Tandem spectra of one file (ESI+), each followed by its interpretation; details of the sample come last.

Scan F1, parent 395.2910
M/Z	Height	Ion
377.281	21	C22H37N2O3+ (loss of H2O)
360.273	24
359.270	100	C22H35N2O2+ (loss of 2 H2O)
342.243	50	C22H32NO2+ (loss of 2 H2O + NH3)
271.170	35
229.123	26
211.112	46	C15H15O+ (loss of C7H24N2O3)
201.128	18	C14H17O+ (loss of C8H22N2O3)
201.091	39	C13H13O2+ (loss of C9H26N2O2)
175.076	21	C11H11O2+
147.081	17	C10H11O+
126.022	21
119.086	16	C9H11+
109.101	20	C8H13+
86.097	29	C5H12N+
81.070	19	C6H9+
72.081	54	C4H10N+
70.066	23	C4H8N+
Assignment: C22H39N2O4+; most likely C22H38N2O4 as [M+H]+. No structure assigned. Estimated probability 0.73. RT = 3.2 min

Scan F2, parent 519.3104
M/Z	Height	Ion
484.273	20	C25H42NO6S+ (loss of H2O + NH3)
466.262	22	C25H40NO5S+ (loss of 2 H2O + NH3)
449.255	20
448.252	62	C25H38NO4S+ (loss of H9NO3)
324.241	24
323.237	100
305.227	25
281.227	62	C21H29+
263.139	19	C14H19N2O3+
257.150	22	C12H21N2O4+
229.155	40	C11H21N2O3+
213.164	17	C16H21+
213.128	26	C15H17O+
126.022	39	C2H8NO3S+
120.081	24	C8H10N+
116.071	37	C5H10NO2+
104.107	19	C5H14NO+
86.097	29	C5H12N+
Assignment: [M+NH4]+ of C25H43NO7S: CC(CC(=O)NCCS(=O)(=O)O)C1CCC2C3C(O)CC4CC(O)CCC4(C)C3CC(O)C12C, or an isomer much like it. Estimated probability 0.91. RT = 3.2 min.
Possible structures for C25H43NO7S [M+NH4]+ (probability): CC(CC(=O)NCCS(=O)(=O)O)C1CCC2C3C(O)CC4CC(O)CCC4(C)C3CC(O)C12C (48%); CC12CCC(O)CC1CC(O)C1C2CC(O)C2(C)C(CCCC(=O)NCCS(=O)(=O)O)CCC12 (7%); none of these (45%)

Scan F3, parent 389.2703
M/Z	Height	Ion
371.259	81	C24H35O3+ (loss of H2O)
353.248	71	C24H33O2+ (loss of 2 H2O)
256.215	23
255.211	100	C19H27+ (loss of C5H10O4)
253.195	55	C19H25+ (loss of C5H12O4)
159.117	39	C12H15+
149.024	52	C8H5O3+
147.117	36	C11H15+
145.101	29	C11H13+
135.117	28	C10H15+
133.101	42	C10H13+
121.101	28
119.086	24	C9H11+
109.101	38	C8H13+
107.086	45	C8H11+
95.086	37	C7H11+
93.070	26	C7H9+
81.070	40	C6H9+
Assignment: Ion formula C24H37O4+; adduct and structure open. Estimated probability 0.98. RT = 3.5 min

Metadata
Species: Mus musculus
Acquired on: Q Exactive
Study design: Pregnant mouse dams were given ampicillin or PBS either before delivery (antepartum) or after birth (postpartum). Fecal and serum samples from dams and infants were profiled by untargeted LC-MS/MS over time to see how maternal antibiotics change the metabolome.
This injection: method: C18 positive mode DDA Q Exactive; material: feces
Dataset: Maternal Infant Mouse Antibiotics
Accession: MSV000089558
